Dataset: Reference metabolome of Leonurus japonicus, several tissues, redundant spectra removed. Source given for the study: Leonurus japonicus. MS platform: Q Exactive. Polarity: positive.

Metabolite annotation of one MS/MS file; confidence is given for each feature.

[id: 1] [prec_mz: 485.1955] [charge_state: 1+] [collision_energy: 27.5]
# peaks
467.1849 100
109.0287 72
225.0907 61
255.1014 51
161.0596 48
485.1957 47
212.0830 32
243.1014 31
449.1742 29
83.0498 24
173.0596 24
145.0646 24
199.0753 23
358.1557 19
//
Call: Ion formula C30H29O6+; adduct and structure open.
Assigned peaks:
485.1957: C30H29O6+ (precursor)
467.1849: C30H27O5+ (loss of H2O)
449.1742: C30H25O4+ (loss of 2 H2O)
358.1557: C24H22O3+•
255.1014: C16H15O3+
243.1014: C15H15O3+
225.0907: C15H13O2+
212.0830: C14H12O2+•
199.0753: C13H11O2+
173.0596: C11H9O2+
161.0596: C10H9O2+
145.0646: C10H9O+
109.0287: C6H5O2+
83.0498: C5H7O+

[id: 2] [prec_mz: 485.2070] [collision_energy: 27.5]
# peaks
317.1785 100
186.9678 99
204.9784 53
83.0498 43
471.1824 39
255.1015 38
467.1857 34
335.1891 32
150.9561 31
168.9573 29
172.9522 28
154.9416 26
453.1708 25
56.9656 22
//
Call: No annotation.

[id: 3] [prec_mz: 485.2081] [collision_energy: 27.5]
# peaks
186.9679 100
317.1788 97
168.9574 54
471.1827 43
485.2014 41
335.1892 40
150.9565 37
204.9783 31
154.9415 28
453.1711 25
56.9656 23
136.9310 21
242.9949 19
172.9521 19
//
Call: No annotation.

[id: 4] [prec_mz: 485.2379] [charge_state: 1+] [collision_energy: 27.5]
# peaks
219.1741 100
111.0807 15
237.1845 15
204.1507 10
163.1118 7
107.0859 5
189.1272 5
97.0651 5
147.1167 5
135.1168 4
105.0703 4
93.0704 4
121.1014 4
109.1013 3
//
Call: Ion formula C24H37O10+; adduct and structure open. Class: Prenol lipids.
Assigned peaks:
237.1845: C15H25O2+
219.1741: C15H23O+
189.1272: C13H17O+
163.1118: C11H15O+
147.1167: C11H15+
135.1168: C10H15+
111.0807: C7H11O+
107.0859: C8H11+
97.0651: C6H9O+

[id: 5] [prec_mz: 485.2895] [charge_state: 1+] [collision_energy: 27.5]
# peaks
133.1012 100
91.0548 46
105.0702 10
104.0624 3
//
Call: C29H40O6, [M+H]+: c1cc(C2OC(C(O)CO)C3OC(c4ccc(CCC)cc4)OC(CCC)C3O2)ccc1CCC or an isomer (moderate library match). Compound class: Benzene and substituted derivatives.
Assigned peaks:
133.1012: C10H13+
105.0702: C8H9+
91.0548: C7H7+

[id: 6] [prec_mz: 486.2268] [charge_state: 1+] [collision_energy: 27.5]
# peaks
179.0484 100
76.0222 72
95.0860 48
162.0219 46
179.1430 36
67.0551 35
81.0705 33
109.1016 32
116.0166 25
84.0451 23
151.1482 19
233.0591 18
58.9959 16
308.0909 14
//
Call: Ion C22H36N3O7S+, likely [M+H]+ of C22H35N3O7S; structure open. Class: Carboxylic acids and derivatives.
Possible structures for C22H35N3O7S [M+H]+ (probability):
CCCCCCCC=CC=CC(=O)NC(CCC(=O)NC(CS)C(=O)NCC(=O)O)C(=O)O (in silico), p=11%
CCCCCC=CC=CC(CC=O)SCC(NC(=O)CCC(N)C(=O)O)C(=O)NCC(=O)O (in silico), p=3%
not listed, p=86%
Assigned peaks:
308.0909: C10H18N3O6S+
179.1430: C12H19O+
179.0484: C5H11N2O3S+
162.0219: C5H8NO3S+
151.1482: C11H19+
116.0166: C4H6NOS+
109.1016: C8H13+
95.0860: C7H11+
84.0451: C4H6NO+
81.0705: C6H9+
76.0222: C2H6NS+
67.0551: C5H7+
58.9959: C2H3S+

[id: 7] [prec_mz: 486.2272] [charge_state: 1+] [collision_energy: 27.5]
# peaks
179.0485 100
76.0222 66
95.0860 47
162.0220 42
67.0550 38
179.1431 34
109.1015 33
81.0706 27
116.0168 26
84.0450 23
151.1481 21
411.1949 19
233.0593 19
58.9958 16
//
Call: Ion C22H36N3O7S+, likely [M+H]+ of C22H35N3O7S; structure open. Class: Carboxylic acids and derivatives.
Possible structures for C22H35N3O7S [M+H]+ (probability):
CCCCCCCC=CC=CC(=O)NC(CCC(=O)NC(CS)C(=O)NCC(=O)O)C(=O)O (in silico), p=11%
CCCCCC=CC=CC(CC=O)SCC(NC(=O)CCC(N)C(=O)O)C(=O)NCC(=O)O (in silico), p=3%
not listed, p=86%
Assigned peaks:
411.1949: C20H31N2O5S+ (loss of C2H5NO2)
179.1431: C12H19O+
162.0220: C5H8NO3S+
151.1481: C11H19+
116.0168: C4H6NOS+
109.1015: C8H13+
95.0860: C7H11+
84.0450: C4H6NO+
81.0706: C6H9+
76.0222: C2H6NS+
67.0550: C5H7+
58.9958: C2H3S+

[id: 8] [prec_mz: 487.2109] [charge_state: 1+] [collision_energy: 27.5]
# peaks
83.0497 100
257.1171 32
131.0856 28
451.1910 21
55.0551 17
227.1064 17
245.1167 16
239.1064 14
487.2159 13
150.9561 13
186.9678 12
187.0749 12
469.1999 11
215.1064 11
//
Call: Ion formula C30H31O6+; adduct and structure open.
Assigned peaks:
487.2159: C30H31O6+ (precursor)
451.1910: C30H27O4+ (loss of 2 H2O)
257.1171: C16H17O3+
245.1167: C15H17O3+
239.1064: C16H15O2+
227.1064: C15H15O2+
215.1064: C14H15O2+
187.0749: C12H11O2+
131.0856: C10H11+
83.0497: C5H7O+
55.0551: C4H7+

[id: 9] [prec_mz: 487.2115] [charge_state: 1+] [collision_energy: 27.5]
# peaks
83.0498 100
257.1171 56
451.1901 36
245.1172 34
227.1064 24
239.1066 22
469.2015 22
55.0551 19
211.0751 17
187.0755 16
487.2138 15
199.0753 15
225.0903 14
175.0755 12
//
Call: Ion formula C30H31O6+; adduct and structure open.
Assigned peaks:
487.2138: C30H31O6+ (precursor)
469.2015: C30H29O5+ (loss of H2O)
451.1901: C30H27O4+ (loss of 2 H2O)
257.1171: C16H17O3+
245.1172: C15H17O3+
239.1066: C16H15O2+
227.1064: C15H15O2+
211.0751: C14H11O2+
199.0753: C13H11O2+
187.0755: C12H11O2+
175.0755: C11H11O2+
83.0498: C5H7O+
55.0551: C4H7+

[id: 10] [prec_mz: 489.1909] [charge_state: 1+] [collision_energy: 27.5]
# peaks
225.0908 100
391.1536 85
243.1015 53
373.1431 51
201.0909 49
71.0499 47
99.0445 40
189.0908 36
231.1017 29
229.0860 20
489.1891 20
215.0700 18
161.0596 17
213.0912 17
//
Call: Tentative composition C29H29O7+.
Assigned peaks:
489.1891: C29H29O7+ (precursor)
391.1536: C24H23O5+ (loss of C5H6O2)
373.1431: C24H21O4+
243.1015: C15H15O3+
231.1017: C14H15O3+
229.0860: C14H13O3+
225.0908: C15H13O2+
215.0700: C13H11O3+
213.0912: C14H13O2+
201.0909: C13H13O2+
189.0908: C12H13O2+
161.0596: C10H9O2+
99.0445: C5H7O2+
71.0499: C4H7O+

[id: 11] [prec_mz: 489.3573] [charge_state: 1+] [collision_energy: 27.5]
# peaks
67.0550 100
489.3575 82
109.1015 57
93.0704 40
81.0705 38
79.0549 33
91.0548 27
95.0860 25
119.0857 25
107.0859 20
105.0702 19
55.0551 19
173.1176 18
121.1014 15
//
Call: Ion formula C30H49O5+; adduct and structure open.
Assigned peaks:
489.3575: C30H49O5+ (precursor)
173.1176: C9H17O3+
121.1014: C9H13+
119.0857: C9H11+
109.1015: C8H13+
107.0859: C8H11+
105.0702: C8H9+
95.0860: C7H11+
93.0704: C7H9+
91.0548: C7H7+
81.0705: C6H9+
79.0549: C6H7+
67.0550: C5H7+
55.0551: C4H7+

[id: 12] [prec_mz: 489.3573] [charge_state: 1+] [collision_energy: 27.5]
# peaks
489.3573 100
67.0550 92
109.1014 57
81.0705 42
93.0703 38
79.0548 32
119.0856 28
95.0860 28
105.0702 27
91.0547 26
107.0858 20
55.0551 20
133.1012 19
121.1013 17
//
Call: Ion formula C30H49O5+; adduct and structure open.
Assigned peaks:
489.3573: C30H49O5+ (precursor)
133.1012: C10H13+
121.1013: C9H13+
119.0856: C9H11+
109.1014: C8H13+
107.0858: C8H11+
105.0702: C8H9+
95.0860: C7H11+
93.0703: C7H9+
91.0547: C7H7+
81.0705: C6H9+
79.0548: C6H7+
67.0550: C5H7+
55.0551: C4H7+

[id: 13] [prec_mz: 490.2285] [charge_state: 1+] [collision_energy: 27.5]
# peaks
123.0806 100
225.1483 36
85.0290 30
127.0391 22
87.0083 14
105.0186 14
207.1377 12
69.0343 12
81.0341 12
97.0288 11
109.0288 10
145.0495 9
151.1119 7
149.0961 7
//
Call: Ion C22H36NO11+, likely [M+NH4]+ of C22H32O11; structure open.
Assigned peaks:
225.1483: C13H21O3+
207.1377: C13H19O2+
151.1119: C10H15O+
149.0961: C10H13O+
145.0495: C6H9O4+
127.0391: C6H7O3+
123.0806: C8H11O+
109.0288: C6H5O2+
105.0186: C3H5O4+
97.0288: C5H5O2+
87.0083: C3H3O3+
85.0290: C4H5O2+
81.0341: C5H5O+
69.0343: C4H5O+

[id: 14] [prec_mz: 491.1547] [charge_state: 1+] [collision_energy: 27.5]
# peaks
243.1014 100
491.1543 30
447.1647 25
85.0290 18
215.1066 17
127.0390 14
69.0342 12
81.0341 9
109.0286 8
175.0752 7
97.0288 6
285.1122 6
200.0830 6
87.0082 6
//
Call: Ion formula C24H27O11+; adduct and structure open.
Assigned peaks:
491.1543: C24H27O11+ (precursor)
447.1647: C23H27O9+ (loss of CO2)
285.1122: C17H17O4+
243.1014: C15H15O3+
215.1066: C14H15O2+
175.0752: C11H11O2+
127.0390: C6H7O3+
109.0286: C6H5O2+
97.0288: C5H5O2+
87.0082: C3H3O3+
85.0290: C4H5O2+
81.0341: C5H5O+
69.0342: C4H5O+

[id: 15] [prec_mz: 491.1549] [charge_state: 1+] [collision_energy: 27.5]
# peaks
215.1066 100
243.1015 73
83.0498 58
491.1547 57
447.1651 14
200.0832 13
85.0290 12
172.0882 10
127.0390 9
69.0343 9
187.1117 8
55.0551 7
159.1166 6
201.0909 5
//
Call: Ion formula C24H27O11+; adduct and structure open.
Assigned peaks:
491.1547: C24H27O11+ (precursor)
447.1651: C23H27O9+ (loss of CO2)
243.1015: C15H15O3+
215.1066: C14H15O2+
201.0909: C13H13O2+
200.0832: C13H12O2+•
187.1117: C13H15O+
172.0882: C12H12O+•
159.1166: C12H15+
127.0390: C6H7O3+
85.0290: C4H5O2+
83.0498: C5H7O+
69.0343: C4H5O+
55.0551: C4H7+

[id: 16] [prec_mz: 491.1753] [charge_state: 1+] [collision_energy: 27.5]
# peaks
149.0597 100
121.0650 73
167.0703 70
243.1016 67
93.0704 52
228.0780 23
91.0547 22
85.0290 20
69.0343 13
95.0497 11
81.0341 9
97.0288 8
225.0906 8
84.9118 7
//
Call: Ion formula C21H31O13+; adduct and structure open.
Assigned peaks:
243.1016: C15H15O3+
228.0780: C14H12O3+•
225.0906: C15H13O2+
167.0703: C9H11O3+
149.0597: C9H9O2+
121.0650: C8H9O+
97.0288: C5H5O2+
95.0497: C6H7O+
93.0704: C7H9+
91.0547: C7H7+
85.0290: C4H5O2+
81.0341: C5H5O+
69.0343: C4H5O+

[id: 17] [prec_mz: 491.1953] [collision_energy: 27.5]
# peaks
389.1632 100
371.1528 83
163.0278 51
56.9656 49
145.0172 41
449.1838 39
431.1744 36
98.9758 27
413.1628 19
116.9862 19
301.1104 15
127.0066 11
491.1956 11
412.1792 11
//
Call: Unknown.

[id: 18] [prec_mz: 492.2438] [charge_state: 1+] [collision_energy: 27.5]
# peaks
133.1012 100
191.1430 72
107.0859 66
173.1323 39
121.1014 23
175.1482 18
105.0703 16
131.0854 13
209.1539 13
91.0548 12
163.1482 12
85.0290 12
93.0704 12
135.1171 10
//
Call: Ion C22H38NO11+, likely [M+NH4]+ of C22H34O11; structure open.
Assigned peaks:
209.1539: C13H21O2+
191.1430: C13H19O+
175.1482: C13H19+
173.1323: C13H17+
163.1482: C12H19+
135.1171: C10H15+
133.1012: C10H13+
131.0854: C10H11+
121.1014: C9H13+
107.0859: C8H11+
105.0703: C8H9+
93.0704: C7H9+
91.0548: C7H7+
85.0290: C4H5O2+

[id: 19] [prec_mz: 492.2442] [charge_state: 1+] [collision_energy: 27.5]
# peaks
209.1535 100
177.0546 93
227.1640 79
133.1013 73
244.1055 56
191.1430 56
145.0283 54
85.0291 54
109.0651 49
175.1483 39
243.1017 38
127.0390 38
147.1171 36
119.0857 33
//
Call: Ion C22H38NO11+, likely [M+NH4]+ of C22H34O11; structure open.
Assigned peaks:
243.1017: C15H15O3+
227.1640: C13H23O3+
209.1535: C13H21O2+
191.1430: C13H19O+
177.0546: C10H9O3+
175.1483: C13H19+
147.1171: C11H15+
145.0283: C9H5O2+
133.1013: C10H13+
127.0390: C6H7O3+
119.0857: C9H11+
109.0651: C7H9O+
85.0291: C4H5O2+

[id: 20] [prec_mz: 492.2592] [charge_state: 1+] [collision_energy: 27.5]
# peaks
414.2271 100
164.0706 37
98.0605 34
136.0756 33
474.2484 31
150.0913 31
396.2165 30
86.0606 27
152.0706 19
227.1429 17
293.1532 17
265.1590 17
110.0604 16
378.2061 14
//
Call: Ion formula C26H38NO8+; adduct and structure open. Class: Prenol lipids.
Assigned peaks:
474.2484: C26H36NO7+ (loss of H2O)
414.2271: C24H32NO5+ (loss of C2H6O3)
396.2165: C24H30NO4+ (loss of C2H8O4)
378.2061: C24H28NO3+
265.1590: C19H21O+
227.1429: C16H19O+
164.0706: C9H10NO2+
152.0706: C8H10NO2+
150.0913: C9H12NO+
136.0756: C8H10NO+
110.0604: C6H8NO+
98.0605: C5H8NO+
86.0606: C4H8NO+

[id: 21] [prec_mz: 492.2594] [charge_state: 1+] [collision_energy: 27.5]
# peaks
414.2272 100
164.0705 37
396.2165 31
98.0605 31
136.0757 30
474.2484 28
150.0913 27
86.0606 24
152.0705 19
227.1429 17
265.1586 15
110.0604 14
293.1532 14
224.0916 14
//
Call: Ion formula C26H38NO8+; adduct and structure open. Class: Prenol lipids.
Assigned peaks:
474.2484: C26H36NO7+ (loss of H2O)
414.2272: C24H32NO5+ (loss of C2H6O3)
396.2165: C24H30NO4+ (loss of C2H8O4)
265.1586: C19H21O+
227.1429: C16H19O+
224.0916: C11H14NO4+
164.0705: C9H10NO2+
152.0705: C8H10NO2+
150.0913: C9H12NO+
136.0757: C8H10NO+
110.0604: C6H8NO+
98.0605: C5H8NO+
86.0606: C4H8NO+

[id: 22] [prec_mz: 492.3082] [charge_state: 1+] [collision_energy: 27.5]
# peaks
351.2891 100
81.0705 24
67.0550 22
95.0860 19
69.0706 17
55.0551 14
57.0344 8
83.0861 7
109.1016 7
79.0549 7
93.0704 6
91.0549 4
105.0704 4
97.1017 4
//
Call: lysophosphatidylethanolamine; LPE 19:2; C24H46NO7P; [M+H]+.
Assigned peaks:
351.2891: C22H39O3+
109.1016: C8H13+
95.0860: C7H11+
93.0704: C7H9+
83.0861: C6H11+
81.0705: C6H9+
79.0549: C6H7+
69.0706: C5H9+
67.0550: C5H7+
57.0344: C3H5O+
55.0551: C4H7+

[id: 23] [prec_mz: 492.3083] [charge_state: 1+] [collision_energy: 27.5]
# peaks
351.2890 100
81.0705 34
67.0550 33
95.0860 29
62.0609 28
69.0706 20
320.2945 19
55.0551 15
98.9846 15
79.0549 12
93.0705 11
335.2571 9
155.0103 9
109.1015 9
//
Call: Lipid: LPE 19:2 (C24H46NO7P, [M+H]+). Double-bond position and branching are not determined.
Assigned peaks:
351.2890: C22H39O3+
320.2945: C21H38NO+
155.0103: C3H8O5P+
109.1015: C8H13+
98.9846: H4O4P+
95.0860: C7H11+
93.0705: C7H9+
81.0705: C6H9+
79.0549: C6H7+
69.0706: C5H9+
67.0550: C5H7+
62.0609: C2H8NO+
55.0551: C4H7+

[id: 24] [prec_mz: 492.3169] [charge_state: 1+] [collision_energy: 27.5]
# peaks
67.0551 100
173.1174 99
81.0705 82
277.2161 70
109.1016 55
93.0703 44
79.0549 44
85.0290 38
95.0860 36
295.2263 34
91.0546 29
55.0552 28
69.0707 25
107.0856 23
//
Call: Ion C24H46NO9+, likely [M+NH4]+ of C24H42O9; structure open. Class: Fatty Acyls.
Assigned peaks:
295.2263: C18H31O3+
173.1174: C9H17O3+
109.1016: C8H13+
107.0856: C8H11+
95.0860: C7H11+
93.0703: C7H9+
91.0546: C7H7+
85.0290: C4H5O2+
81.0705: C6H9+
79.0549: C6H7+
69.0707: C5H9+
67.0551: C5H7+
55.0552: C4H7+

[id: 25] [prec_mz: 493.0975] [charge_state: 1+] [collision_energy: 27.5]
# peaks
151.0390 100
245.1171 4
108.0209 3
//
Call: Tentative composition C22H21O13+.
Assigned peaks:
151.0390: C8H7O3+

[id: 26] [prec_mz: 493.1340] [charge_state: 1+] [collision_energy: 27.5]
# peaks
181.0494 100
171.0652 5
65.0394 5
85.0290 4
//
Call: Ion formula C23H25O12+; adduct and structure open. Class: Tannins.
Assigned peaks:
181.0494: C9H9O4+
171.0652: C8H11O4+
65.0394: C5H5+

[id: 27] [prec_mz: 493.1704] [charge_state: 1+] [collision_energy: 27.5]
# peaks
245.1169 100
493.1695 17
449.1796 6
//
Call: Ion C24H29O11+, likely [M+H]+ of C24H28O11; structure open.
Possible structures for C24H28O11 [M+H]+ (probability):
Cc1c(OC2OC(COC(=O)CC(=O)O)C(O)C(O)C2O)ccc2c3c(c(=O)oc12)CCCCC3 (in silico), p=10%
not listed, p=90%
Assigned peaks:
493.1695: C24H29O11+ (precursor)
245.1169: C15H17O3+

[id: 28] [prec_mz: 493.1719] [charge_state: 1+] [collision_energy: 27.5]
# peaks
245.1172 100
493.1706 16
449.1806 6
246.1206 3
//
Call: Ion C24H29O11+, likely [M+H]+ of C24H28O11; structure open.
Possible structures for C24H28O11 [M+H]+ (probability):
Cc1c(OC2OC(COC(=O)CC(=O)O)C(O)C(O)C2O)ccc2c3c(c(=O)oc12)CCCCC3 (in silico), p=10%
not listed, p=90%
Assigned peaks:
493.1706: C24H29O11+ (precursor)
449.1806: C23H29O9+ (loss of CO2)
245.1172: C15H17O3+

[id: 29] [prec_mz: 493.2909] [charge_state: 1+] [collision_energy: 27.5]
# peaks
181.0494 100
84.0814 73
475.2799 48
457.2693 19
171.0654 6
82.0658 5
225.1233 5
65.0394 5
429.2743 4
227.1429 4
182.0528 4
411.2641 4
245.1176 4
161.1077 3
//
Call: Tentative composition C26H41N2O7+.
Assigned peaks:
475.2799: C26H39N2O6+ (loss of H2O)
457.2693: C26H37N2O5+ (loss of 2 H2O)
429.2743: C25H37N2O4+ (loss of CH2O2 + H2O)
227.1429: C16H19O+
225.1233: C11H17N2O3+
181.0494: C9H9O4+
171.0654: C8H11O4+
84.0814: C5H10N+
82.0658: C5H8N+
65.0394: C5H5+

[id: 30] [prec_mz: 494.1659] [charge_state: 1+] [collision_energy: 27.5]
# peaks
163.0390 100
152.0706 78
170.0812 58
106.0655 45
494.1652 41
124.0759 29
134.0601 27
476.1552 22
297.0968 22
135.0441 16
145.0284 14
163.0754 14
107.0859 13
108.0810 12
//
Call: Ion formula C23H28NO11+; adduct and structure open.
Assigned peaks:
494.1652: C23H28NO11+ (precursor)
476.1552: C23H26NO10+ (loss of H2O)
297.0968: C14H17O7+
170.0812: C8H12NO3+
163.0754: C10H11O2+
163.0390: C9H7O3+
152.0706: C8H10NO2+
145.0284: C9H5O2+
135.0441: C8H7O2+
134.0601: C8H8NO+
124.0759: C7H10NO+
108.0810: C7H10N+
107.0859: C8H11+
106.0655: C7H8N+

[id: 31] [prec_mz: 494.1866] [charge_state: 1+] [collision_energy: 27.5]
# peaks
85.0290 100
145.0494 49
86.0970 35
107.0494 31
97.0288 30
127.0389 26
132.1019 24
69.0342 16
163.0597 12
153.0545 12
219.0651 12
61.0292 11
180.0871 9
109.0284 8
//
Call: Ion formula C20H32NO13+; adduct and structure open. Class: Organooxygen compounds.
Assigned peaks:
219.0651: C12H11O4+
180.0871: C6H14NO5+
163.0597: C6H11O5+
153.0545: C8H9O3+
145.0494: C6H9O4+
127.0389: C6H7O3+
109.0284: C6H5O2+
107.0494: C7H7O+
97.0288: C5H5O2+
85.0290: C4H5O2+
69.0342: C4H5O+
61.0292: C2H5O2+

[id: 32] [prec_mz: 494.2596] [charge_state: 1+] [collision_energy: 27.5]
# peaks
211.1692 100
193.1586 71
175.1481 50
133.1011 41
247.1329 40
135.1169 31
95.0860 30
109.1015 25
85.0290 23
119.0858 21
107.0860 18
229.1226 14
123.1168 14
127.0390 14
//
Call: Ion C22H40NO11+, likely [M+NH4]+ of C22H36O11; structure open.
Assigned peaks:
247.1329: C15H19O3+
229.1226: C15H17O2+
211.1692: C13H23O2+
193.1586: C13H21O+
175.1481: C13H19+
135.1169: C10H15+
133.1011: C10H13+
127.0390: C6H7O3+
123.1168: C9H15+
119.0858: C9H11+
109.1015: C8H13+
107.0860: C8H11+
95.0860: C7H11+
85.0290: C4H5O2+

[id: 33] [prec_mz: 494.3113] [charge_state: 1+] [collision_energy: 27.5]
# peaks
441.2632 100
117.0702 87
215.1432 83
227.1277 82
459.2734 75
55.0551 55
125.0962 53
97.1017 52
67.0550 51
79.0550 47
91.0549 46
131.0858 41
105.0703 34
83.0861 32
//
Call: Ion C27H44NO7+, likely [M+NH4]+ of C27H40O7; structure open.
Assigned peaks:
459.2734: C27H39O6+ (loss of H2O + NH3)
441.2632: C27H37O5+ (loss of 2 H2O + NH3)
227.1277: C12H19O4+
215.1432: C15H19O+
131.0858: C10H11+
125.0962: C8H13O+
117.0702: C9H9+
105.0703: C8H9+
97.1017: C7H13+
91.0549: C7H7+
83.0861: C6H11+
79.0550: C6H7+
67.0550: C5H7+
55.0551: C4H7+
